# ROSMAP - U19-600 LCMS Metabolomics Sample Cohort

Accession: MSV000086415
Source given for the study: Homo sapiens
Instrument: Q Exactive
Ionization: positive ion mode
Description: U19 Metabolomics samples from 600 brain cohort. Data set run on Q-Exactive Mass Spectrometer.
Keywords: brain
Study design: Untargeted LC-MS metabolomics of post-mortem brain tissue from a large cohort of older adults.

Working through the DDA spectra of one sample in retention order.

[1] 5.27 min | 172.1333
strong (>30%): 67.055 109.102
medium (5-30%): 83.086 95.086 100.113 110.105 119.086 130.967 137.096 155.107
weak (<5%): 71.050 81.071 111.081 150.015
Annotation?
C9H18NO2+; most likely C9H14O2 as [M+NH4]+. No structure assigned.
Peaks: 155.107 C9H15O2+ loss of NH3 | 137.096 C9H13O+ loss of H2O + NH3 | 119.086 C9H11+ loss of 2 H2O + NH3 | 111.081 C7H11O+ loss of C2H7NO | 109.102 C8H13+ loss of CH5NO2 | 95.086 C7H11+ loss of C2H7NO2 | 83.086 C6H11+ loss of C3H7NO2 | 81.071 C6H9+ loss of C3H9NO2 | 67.055 C5H7+ loss of C4H11NO2

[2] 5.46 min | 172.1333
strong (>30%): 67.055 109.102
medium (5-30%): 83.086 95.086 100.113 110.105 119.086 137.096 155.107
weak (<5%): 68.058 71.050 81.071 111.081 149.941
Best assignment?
C9H18NO2+; most likely C9H14O2 as [M+NH4]+. No structure assigned.
Peaks: 155.107 C9H15O2+ loss of NH3 | 137.096 C9H13O+ loss of H2O + NH3 | 119.086 C9H11+ loss of 2 H2O + NH3 | 111.081 C7H11O+ loss of C2H7NO | 109.102 C8H13+ loss of CH5NO2 | 95.086 C7H11+ loss of C2H7NO2 | 83.086 C6H11+ loss of C3H7NO2 | 81.071 C6H9+ loss of C3H9NO2 | 71.050 C4H7O+ loss of C5H11NO | 67.055 C5H7+ loss of C4H11NO2

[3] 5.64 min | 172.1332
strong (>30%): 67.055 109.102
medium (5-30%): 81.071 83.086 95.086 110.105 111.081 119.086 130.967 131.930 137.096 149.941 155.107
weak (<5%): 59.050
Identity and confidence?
Composition C9H18NO2+; not identified further. May be an in-source fragment.
Peaks: 155.107 C9H15O2+ loss of NH3 | 137.096 C9H13O+ loss of H2O + NH3 | 119.086 C9H11+ loss of 2 H2O + NH3 | 111.081 C7H11O+ loss of C2H7NO | 109.102 C8H13+ loss of CH5NO2 | 95.086 C7H11+ loss of C2H7NO2 | 83.086 C6H11+ loss of C3H7NO2 | 81.071 C6H9+ loss of C3H9NO2 | 67.055 C5H7+ loss of C4H11NO2 | 59.050 C3H7O+ loss of C6H11NO

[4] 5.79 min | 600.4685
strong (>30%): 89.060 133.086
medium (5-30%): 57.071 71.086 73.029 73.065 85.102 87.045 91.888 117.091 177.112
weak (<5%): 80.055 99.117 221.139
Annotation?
[M+NH4]+ of Polidocanol (C30H62O10); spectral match. CCCCCCCCCCCCOCCOCCOCCOCCOCCOCCOCCOCCOCCO Chain, branch and double-bond positions are not determined.
Peaks: 221.139 C10H21O5+ | 177.112 C8H17O4+ | 133.086 C6H13O3+ | 117.091 C6H13O2+ | 99.117 C7H15+ | 89.060 C4H9O2+ | 87.045 C4H7O2+ | 85.102 C6H13+ | 73.065 C4H9O+ | 71.086 C5H11+ | 57.071 C4H9+

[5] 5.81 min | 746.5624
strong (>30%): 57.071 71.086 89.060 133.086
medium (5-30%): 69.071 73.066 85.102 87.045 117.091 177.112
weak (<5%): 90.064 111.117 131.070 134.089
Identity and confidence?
C37H80NO13+; most likely C37H76O13 as [M+NH4]+. No structure assigned.
Candidates for C37H76O13 [M+NH4]+, with the chance of each: CCCCCCCCCCCCCOCCOCCOCCOCCOCCOCCOCCOCCOCCOCCOCCOCCO: 0.30 | CC(C)CCCCCCCCCCOCCOCCOCCOCCOCCOCCOCCOCCOCCOCCOCCOCCO: 0.06 | not listed: 0.64
Peaks: 177.112 C8H17O4+ | 133.086 C6H13O3+ | 117.091 C6H13O2+ | 89.060 C4H9O2+ | 87.045 C4H7O2+ | 85.102 C6H13+ | 73.066 C4H9O+ | 71.086 C5H11+ | 69.071 C5H9+ | 57.071 C4H9+

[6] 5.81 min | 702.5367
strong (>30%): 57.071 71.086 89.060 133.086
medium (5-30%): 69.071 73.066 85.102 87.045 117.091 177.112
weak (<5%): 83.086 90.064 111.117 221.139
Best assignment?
C35H76NO12+; most likely C35H72O12 as [M+NH4]+. No structure assigned.
Candidates for C35H72O12 [M+NH4]+, with the chance of each: CCCCCCCCCCCCCOCCOCCOCCOCCOCCOCCOCCOCCOCCOCCOCCO: 0.30 | CC(C)CCCCCCCCCCOCCOCCOCCOCCOCCOCCOCCOCCOCCOCCOCCO: 0.08 | not listed: 0.62
Peaks: 177.112 C8H17O4+ | 133.086 C6H13O3+ | 117.091 C6H13O2+ | 111.117 C8H15+ | 89.060 C4H9O2+ | 87.045 C4H7O2+ | 85.102 C6H13+ | 83.086 C6H11+ | 73.066 C4H9O+ | 71.086 C5H11+ | 69.071 C5H9+ | 57.071 C4H9+

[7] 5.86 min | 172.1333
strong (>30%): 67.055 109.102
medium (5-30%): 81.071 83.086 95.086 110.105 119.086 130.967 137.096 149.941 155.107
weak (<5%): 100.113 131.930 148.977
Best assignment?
C9H18NO2+; most likely C9H14O2 as [M+NH4]+. No structure assigned.
Peaks: 155.107 C9H15O2+ loss of NH3 | 137.096 C9H13O+ loss of H2O + NH3 | 119.086 C9H11+ loss of 2 H2O + NH3 | 109.102 C8H13+ loss of CH5NO2 | 95.086 C7H11+ loss of C2H7NO2 | 83.086 C6H11+ loss of C3H7NO2 | 81.071 C6H9+ loss of C3H9NO2 | 67.055 C5H7+ loss of C4H11NO2

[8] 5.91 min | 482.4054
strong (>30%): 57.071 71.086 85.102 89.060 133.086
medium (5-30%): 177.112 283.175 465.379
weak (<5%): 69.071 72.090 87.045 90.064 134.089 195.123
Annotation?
C25H56NO7+; most likely C25H52O7 as [M+NH4]+. No structure assigned. Class: Organooxygen compounds.
Candidates for C25H52O7 [M+NH4]+, with the chance of each: CCCCCCCCCCCCCOCCOCCOCCOCCOCCOCCO: 0.30 | CC(C)CCCCCCCCCCOCCOCCOCCOCCOCCOCCO: 0.11 | not listed: 0.59
Peaks: 465.379 C25H53O7+ loss of NH3 | 283.175 C12H27O7+ loss of C13H29N | 85.102 C6H13+ | 71.086 C5H11+ | 69.071 C5H9+ | 57.071 C4H9+

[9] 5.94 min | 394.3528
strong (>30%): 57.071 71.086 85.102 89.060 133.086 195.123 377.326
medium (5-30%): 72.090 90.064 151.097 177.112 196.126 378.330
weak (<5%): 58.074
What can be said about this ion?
C21H48NO5+; most likely C21H44O5 as [M+NH4]+. No structure assigned.
Candidates for C21H44O5 [M+NH4]+, with the chance of each: 2-[2-[2-(2-tridecoxyethoxy)ethoxy]ethoxy]ethanol, CCCCCCCCCCCCCOCCOCCOCCOCCO: 0.30 | 2-[2-[2-[2-(11-methyldodecoxy)ethoxy]ethoxy]ethoxy]ethanol, CC(C)CCCCCCCCCCOCCOCCOCCOCCO: 0.05 | not listed: 0.65
Peaks: 377.326 C21H45O5+ loss of NH3 | 195.123 C8H19O5+ loss of C13H29N | 151.097 C6H15O4+ | 85.102 C6H13+ | 71.086 C5H11+ | 57.071 C4H9+

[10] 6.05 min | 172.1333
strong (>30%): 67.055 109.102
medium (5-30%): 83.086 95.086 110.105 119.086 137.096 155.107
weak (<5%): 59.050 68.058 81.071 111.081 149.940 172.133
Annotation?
C9H18NO2+; most likely C9H14O2 as [M+NH4]+. No structure assigned.
Peaks: 172.133 precursor | 155.107 C9H15O2+ loss of NH3 | 137.096 C9H13O+ loss of H2O + NH3 | 119.086 C9H11+ loss of 2 H2O + NH3 | 111.081 C7H11O+ loss of C2H7NO | 109.102 C8H13+ loss of CH5NO2 | 95.086 C7H11+ loss of C2H7NO2 | 83.086 C6H11+ loss of C3H7NO2 | 81.071 C6H9+ loss of C3H9NO2 | 67.055 C5H7+ loss of C4H11NO2

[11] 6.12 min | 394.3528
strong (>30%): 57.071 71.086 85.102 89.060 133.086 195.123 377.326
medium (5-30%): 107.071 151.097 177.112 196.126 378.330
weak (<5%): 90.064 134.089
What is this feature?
C21H48NO5+; most likely C21H44O5 as [M+NH4]+. No structure assigned. Class: Organooxygen compounds.
Candidates for C21H44O5 [M+NH4]+, with the chance of each: 2-[2-[2-(2-tridecoxyethoxy)ethoxy]ethoxy]ethanol, CCCCCCCCCCCCCOCCOCCOCCOCCO: 0.30 | 2-[2-[2-[2-(11-methyldodecoxy)ethoxy]ethoxy]ethoxy]ethanol, CC(C)CCCCCCCCCCOCCOCCOCCOCCO: 0.05 | not listed: 0.65
Peaks: 377.326 C21H45O5+ loss of NH3 | 195.123 C8H19O5+ loss of C13H29N | 151.097 C6H15O4+ | 107.071 C4H11O3+ | 85.102 C6H13+ | 71.086 C5H11+ | 57.071 C4H9+

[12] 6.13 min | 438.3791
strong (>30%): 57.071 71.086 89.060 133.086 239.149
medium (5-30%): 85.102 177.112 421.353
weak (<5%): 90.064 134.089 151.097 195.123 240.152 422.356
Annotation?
C23H52NO6+; most likely C23H48O6 as [M+NH4]+. No structure assigned.
Candidates for C23H48O6 [M+NH4]+, with the chance of each: 2-[2-[2-[2-(2-tridecoxyethoxy)ethoxy]ethoxy]ethoxy]ethanol, CCCCCCCCCCCCCOCCOCCOCCOCCOCCO: 0.30 | not listed: 0.70
Peaks: 421.353 C23H49O6+ loss of NH3 | 239.149 C10H23O6+ loss of C13H29N | 151.097 C6H15O4+ | 85.102 C6H13+ | 71.086 C5H11+ | 57.071 C4H9+

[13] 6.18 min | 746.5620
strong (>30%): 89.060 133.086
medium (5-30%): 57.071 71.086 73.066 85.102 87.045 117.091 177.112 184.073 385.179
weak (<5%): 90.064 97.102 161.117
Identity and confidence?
C37H80NO13+; most likely C37H76O13 as [M+NH4]+. No structure assigned.
Candidates for C37H76O13 [M+NH4]+, with the chance of each: CCCCCCCCCCCCCOCCOCCOCCOCCOCCOCCOCCOCCOCCOCCOCCOCCO: 0.30 | CC(C)CCCCCCCCCCOCCOCCOCCOCCOCCOCCOCCOCCOCCOCCOCCOCCO: 0.06 | not listed: 0.64
Peaks: 184.073 C9H12O4+• | 177.112 C8H17O4+ | 133.086 C6H13O3+ | 117.091 C6H13O2+ | 89.060 C4H9O2+ | 87.045 C4H7O2+ | 85.102 C6H13+ | 73.066 C4H9O+ | 71.086 C5H11+ | 57.071 C4H9+

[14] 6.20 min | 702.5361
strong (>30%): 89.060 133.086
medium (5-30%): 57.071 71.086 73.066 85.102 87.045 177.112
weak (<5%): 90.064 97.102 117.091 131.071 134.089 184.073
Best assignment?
C35H76NO12+; most likely C35H72O12 as [M+NH4]+. No structure assigned. Class: Organooxygen compounds.
Candidates for C35H72O12 [M+NH4]+, with the chance of each: CCCCCCCCCCCCCOCCOCCOCCOCCOCCOCCOCCOCCOCCOCCOCCO: 0.30 | CC(C)CCCCCCCCCCOCCOCCOCCOCCOCCOCCOCCOCCOCCOCCOCCO: 0.08 | not listed: 0.62
Peaks: 177.112 C8H17O4+ | 133.086 C6H13O3+ | 117.091 C6H13O2+ | 89.060 C4H9O2+ | 87.045 C4H7O2+ | 85.102 C6H13+ | 73.066 C4H9O+ | 71.086 C5H11+ | 57.071 C4H9+

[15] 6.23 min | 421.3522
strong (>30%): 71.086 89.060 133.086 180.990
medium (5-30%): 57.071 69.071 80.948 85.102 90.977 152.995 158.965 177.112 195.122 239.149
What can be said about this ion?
C23H49O6+; most likely C23H48O6 as [M+H]+. No structure assigned.
Candidates for C23H48O6 [M+H]+, with the chance of each: 2-[2-[2-[2-(2-tridecoxyethoxy)ethoxy]ethoxy]ethoxy]ethanol, CCCCCCCCCCCCCOCCOCCOCCOCCOCCO: 0.48 | not listed: 0.52
Peaks: 239.149 C10H23O6+ loss of C13H26 | 195.122 C8H19O5+ | 85.102 C6H13+ | 71.086 C5H11+ | 69.071 C5H9+ | 57.071 C4H9+

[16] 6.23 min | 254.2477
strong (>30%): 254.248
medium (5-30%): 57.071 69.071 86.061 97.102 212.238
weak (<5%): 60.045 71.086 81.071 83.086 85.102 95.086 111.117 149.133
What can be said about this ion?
Composition C16H32NO+; not identified further.
Candidates for C16H31NO [M+H]+, with the chance of each: N-tetradec-1-enylacetamide, CCCCCCCCCCCCC=CNC(C)=O: 0.09 | not listed: 0.91
Peaks: 254.248 precursor | 212.238 C14H30N+ loss of C2H2O | 111.117 C8H15+ loss of C8H17NO | 97.102 C7H13+ loss of C9H19NO | 95.086 C7H11+ loss of C9H21NO | 86.061 C4H8NO+ loss of C12H24 | 85.102 C6H13+ loss of C10H19NO | 83.086 C6H11+ loss of C10H21NO | 81.071 C6H9+ loss of C10H23NO | 71.086 C5H11+ loss of C11H21NO | 69.071 C5H9+ loss of C11H23NO | 60.045 C2H6NO+ loss of C14H26 | 57.071 C4H9+ loss of C12H23NO

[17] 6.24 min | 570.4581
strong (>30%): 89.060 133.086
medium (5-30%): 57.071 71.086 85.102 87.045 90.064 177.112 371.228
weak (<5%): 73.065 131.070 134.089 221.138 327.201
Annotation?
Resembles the [M+NH4]+ spectrum of Polidocanol (CCCCCCCCCCCCOCCOCCOCCOCCOCCOCCOCCOCCOCCO, m/z 600.4681); the precursor differs by -CH2O. Formula C29H60O9, [M+NH4]+. The scaffold is a hypothesis.
Peaks: 221.138 C10H21O5+ | 177.112 C8H17O4+ | 133.086 C6H13O3+ | 131.070 C6H11O3+ | 89.060 C4H9O2+ | 87.045 C4H7O2+ | 85.102 C6H13+ | 73.065 C4H9O+ | 71.086 C5H11+ | 57.071 C4H9+

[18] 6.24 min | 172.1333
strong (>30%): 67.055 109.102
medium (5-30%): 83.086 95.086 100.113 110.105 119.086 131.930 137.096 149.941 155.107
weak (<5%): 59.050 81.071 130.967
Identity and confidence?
C9H18NO2+; most likely C9H14O2 as [M+NH4]+. No structure assigned.
Peaks: 155.107 C9H15O2+ loss of NH3 | 137.096 C9H13O+ loss of H2O + NH3 | 119.086 C9H11+ loss of 2 H2O + NH3 | 109.102 C8H13+ loss of CH5NO2 | 95.086 C7H11+ loss of C2H7NO2 | 83.086 C6H11+ loss of C3H7NO2 | 81.071 C6H9+ loss of C3H9NO2 | 67.055 C5H7+ loss of C4H11NO2 | 59.050 C3H7O+ loss of C6H11NO

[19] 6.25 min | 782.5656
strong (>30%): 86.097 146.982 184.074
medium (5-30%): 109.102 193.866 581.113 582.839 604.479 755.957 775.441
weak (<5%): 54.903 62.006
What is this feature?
Composition C42H82NNaO8P+; not identified further.
Peaks: 146.982 C2H5NaO4P+ | 109.102 C8H13+ | 86.097 C5H12N+

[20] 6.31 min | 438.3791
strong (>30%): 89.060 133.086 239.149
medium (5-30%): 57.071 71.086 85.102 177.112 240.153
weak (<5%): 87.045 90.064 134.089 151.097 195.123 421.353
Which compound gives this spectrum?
C23H52NO6+; most likely C23H48O6 as [M+NH4]+. No structure assigned.
Candidates for C23H48O6 [M+NH4]+, with the chance of each: 2-[2-[2-[2-(2-tridecoxyethoxy)ethoxy]ethoxy]ethoxy]ethanol, CCCCCCCCCCCCCOCCOCCOCCOCCOCCO: 0.13 | CCCCCCCCCCCC(C)OCCOCCOCCOCCOCCO (in silico): 0.08 | CCCCCCCC(CCCCC)OCCOCCOCCOCCOCCO: 0.03 | not listed: 0.76
Peaks: 239.149 C10H23O6+ loss of C13H29N | 195.123 C8H19O5+ | 151.097 C6H15O4+ | 85.102 C6H13+ | 71.086 C5H11+ | 57.071 C4H9+

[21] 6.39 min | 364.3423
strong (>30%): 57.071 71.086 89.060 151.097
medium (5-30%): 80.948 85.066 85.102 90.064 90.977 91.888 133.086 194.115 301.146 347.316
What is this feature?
C20H46NO4+; most likely C20H42O4 as [M+NH4]+. No structure assigned.
Candidates for C20H42O4 [M+NH4]+, with the chance of each: 2-[2-(2-tetradecoxyethoxy)ethoxy]ethanol, CCCCCCCCCCCCCCOCCOCCOCCO: 0.44 | not listed: 0.56
Peaks: 347.316 C20H43O4+ loss of NH3 | 151.097 C6H15O4+ | 85.102 C6H13+ | 85.066 C5H9O+ | 71.086 C5H11+ | 57.071 C4H9+

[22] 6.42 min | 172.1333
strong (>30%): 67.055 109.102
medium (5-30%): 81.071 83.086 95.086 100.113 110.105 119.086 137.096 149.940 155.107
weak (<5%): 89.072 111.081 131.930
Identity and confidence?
C9H18NO2+; most likely C9H14O2 as [M+NH4]+. No structure assigned.
Peaks: 155.107 C9H15O2+ loss of NH3 | 137.096 C9H13O+ loss of H2O + NH3 | 119.086 C9H11+ loss of 2 H2O + NH3 | 111.081 C7H11O+ loss of C2H7NO | 109.102 C8H13+ loss of CH5NO2 | 95.086 C7H11+ loss of C2H7NO2 | 83.086 C6H11+ loss of C3H7NO2 | 81.071 C6H9+ loss of C3H9NO2 | 67.055 C5H7+ loss of C4H11NO2

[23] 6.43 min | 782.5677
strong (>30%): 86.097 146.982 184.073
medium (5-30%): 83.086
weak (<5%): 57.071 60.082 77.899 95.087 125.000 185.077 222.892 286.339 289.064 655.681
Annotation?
Composition C42H82NNaO8P+; not identified further.
Peaks: 146.982 C2H5NaO4P+ | 86.097 C5H12N+ | 83.086 C6H11+ | 57.071 C4H9+

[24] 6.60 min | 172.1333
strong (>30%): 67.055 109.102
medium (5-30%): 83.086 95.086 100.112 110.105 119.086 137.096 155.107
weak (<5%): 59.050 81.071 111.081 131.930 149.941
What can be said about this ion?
C9H18NO2+; most likely C9H14O2 as [M+NH4]+. No structure assigned.
Peaks: 155.107 C9H15O2+ loss of NH3 | 137.096 C9H13O+ loss of H2O + NH3 | 119.086 C9H11+ loss of 2 H2O + NH3 | 111.081 C7H11O+ loss of C2H7NO | 109.102 C8H13+ loss of CH5NO2 | 95.086 C7H11+ loss of C2H7NO2 | 83.086 C6H11+ loss of C3H7NO2 | 67.055 C5H7+ loss of C4H11NO2 | 59.050 C3H7O+ loss of C6H11NO

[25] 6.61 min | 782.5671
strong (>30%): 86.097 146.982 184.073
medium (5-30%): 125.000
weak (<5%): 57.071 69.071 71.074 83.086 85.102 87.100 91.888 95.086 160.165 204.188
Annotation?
Composition C42H82NNaO8P+; not identified further.
Peaks: 146.982 C2H5NaO4P+ | 95.086 C7H11+ | 86.097 C5H12N+

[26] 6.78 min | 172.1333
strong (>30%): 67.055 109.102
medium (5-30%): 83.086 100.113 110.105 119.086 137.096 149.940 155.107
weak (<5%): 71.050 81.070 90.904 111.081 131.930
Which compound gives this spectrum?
C9H18NO2+; most likely C9H14O2 as [M+NH4]+. No structure assigned.
Peaks: 155.107 C9H15O2+ loss of NH3 | 137.096 C9H13O+ loss of H2O + NH3 | 119.086 C9H11+ loss of 2 H2O + NH3 | 111.081 C7H11O+ loss of C2H7NO | 109.102 C8H13+ loss of CH5NO2 | 83.086 C6H11+ loss of C3H7NO2 | 81.070 C6H9+ loss of C3H9NO2 | 71.050 C4H7O+ loss of C5H11NO | 67.055 C5H7+ loss of C4H11NO2

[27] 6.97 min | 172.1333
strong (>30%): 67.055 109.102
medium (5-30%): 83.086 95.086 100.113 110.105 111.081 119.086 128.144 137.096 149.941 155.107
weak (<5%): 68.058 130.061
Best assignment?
Composition C9H18NO2+; not identified further.
Peaks: 155.107 C9H15O2+ loss of NH3 | 137.096 C9H13O+ loss of H2O + NH3 | 119.086 C9H11+ loss of 2 H2O + NH3 | 111.081 C7H11O+ loss of C2H7NO | 109.102 C8H13+ loss of CH5NO2 | 95.086 C7H11+ loss of C2H7NO2 | 83.086 C6H11+ loss of C3H7NO2 | 67.055 C5H7+ loss of C4H11NO2

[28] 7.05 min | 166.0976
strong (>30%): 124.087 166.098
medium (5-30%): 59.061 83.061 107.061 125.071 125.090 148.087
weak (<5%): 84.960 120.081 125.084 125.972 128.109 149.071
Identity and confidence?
C8H12N3O+; most likely C8H11N3O as [M+H]+. No structure assigned.
Candidates for C8H11N3O [M+H]+, with the chance of each: N-(2,5-dimethylpyrimidin-4-yl)acetamide, CC(=O)Nc1nc(C)ncc1C (in silico): 0.09 | CC(=O)Nc1cnc(C)nc1C (in silico): 0.04 | CC(=O)Nc1nc(C)cnc1C (in silico): 0.04 | not listed: 0.83
Peaks: 166.098 precursor | 149.071 C8H9N2O+ loss of NH3 | 148.087 C8H10N3+ loss of H2O | 125.071 C6H9N2O+ loss of C2H3N | 124.087 C6H10N3+ loss of C2H2O | 107.061 C6H7N2+ loss of C2H5NO | 83.061 C4H7N2+ loss of C4H5NO | 59.061 C2H7N2+ loss of C6H5NO

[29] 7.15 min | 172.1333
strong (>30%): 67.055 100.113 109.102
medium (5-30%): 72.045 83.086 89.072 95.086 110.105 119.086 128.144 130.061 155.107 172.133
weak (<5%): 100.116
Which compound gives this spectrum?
Composition C9H18NO2+; not identified further.
Peaks: 172.133 precursor | 155.107 C9H15O2+ loss of NH3 | 119.086 C9H11+ loss of 2 H2O + NH3 | 109.102 C8H13+ loss of CH5NO2 | 95.086 C7H11+ loss of C2H7NO2 | 83.086 C6H11+ loss of C3H7NO2 | 67.055 C5H7+ loss of C4H11NO2

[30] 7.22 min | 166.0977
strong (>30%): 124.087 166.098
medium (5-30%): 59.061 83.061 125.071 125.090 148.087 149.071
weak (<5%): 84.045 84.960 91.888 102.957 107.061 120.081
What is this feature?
C8H12N3O+; most likely C8H11N3O as [M+H]+. No structure assigned.
Candidates for C8H11N3O [M+H]+, with the chance of each: N-(2,5-dimethylpyrimidin-4-yl)acetamide, CC(=O)Nc1nc(C)ncc1C (in silico): 0.09 | CC(=O)Nc1cnc(C)nc1C (in silico): 0.04 | CC(=O)Nc1nc(C)cnc1C (in silico): 0.04 | not listed: 0.83
Peaks: 166.098 precursor | 149.071 C8H9N2O+ loss of NH3 | 148.087 C8H10N3+ loss of H2O | 125.071 C6H9N2O+ loss of C2H3N | 124.087 C6H10N3+ loss of C2H2O | 107.061 C6H7N2+ loss of C2H5NO | 83.061 C4H7N2+ loss of C4H5NO | 59.061 C2H7N2+ loss of C6H5NO

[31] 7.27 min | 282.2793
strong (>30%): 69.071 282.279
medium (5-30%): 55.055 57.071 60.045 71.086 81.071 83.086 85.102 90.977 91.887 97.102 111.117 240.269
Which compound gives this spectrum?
Composition C18H36NO+; not identified further.
Candidates, with the chance of each: CCCCCCC=CCCCCCCCCNC(C)=O as [M+H]+ (in silico): 0.08 | N-[(2S,3R)-3-hydroxyhexadecan-2-yl]acetamide, CCCCCCCCCCCCCC(O)C(C)NC(C)=O as [M+H-H2O]+: 0.04 | not listed: 0.88
Peaks: 282.279 precursor | 240.269 C16H34N+ loss of C2H2O | 111.117 C8H15+ loss of C10H21NO | 97.102 C7H13+ loss of C11H23NO | 85.102 C6H13+ loss of C12H23NO | 83.086 C6H11+ loss of C12H25NO | 81.071 C6H9+ | 71.086 C5H11+ | 69.071 C5H9+ | 60.045 C2H6NO+ | 57.071 C4H9+ | 55.055 C4H7+

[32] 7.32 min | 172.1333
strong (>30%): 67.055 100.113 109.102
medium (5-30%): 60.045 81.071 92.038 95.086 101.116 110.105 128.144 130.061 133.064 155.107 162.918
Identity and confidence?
Composition C9H18NO2+; not identified further.
Peaks: 155.107 C9H15O2+ loss of NH3 | 109.102 C8H13+ loss of CH5NO2 | 95.086 C7H11+ loss of C2H7NO2 | 81.071 C6H9+ loss of C3H9NO2 | 67.055 C5H7+ loss of C4H11NO2

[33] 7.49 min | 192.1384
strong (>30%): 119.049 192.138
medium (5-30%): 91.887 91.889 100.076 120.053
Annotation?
Composition C12H18NO+; not identified further. Class: Benzene and substituted derivatives.
Peaks: 192.138 precursor | 119.049 C8H7O+ loss of C4H11N | 100.076 C5H10NO+ loss of C7H8
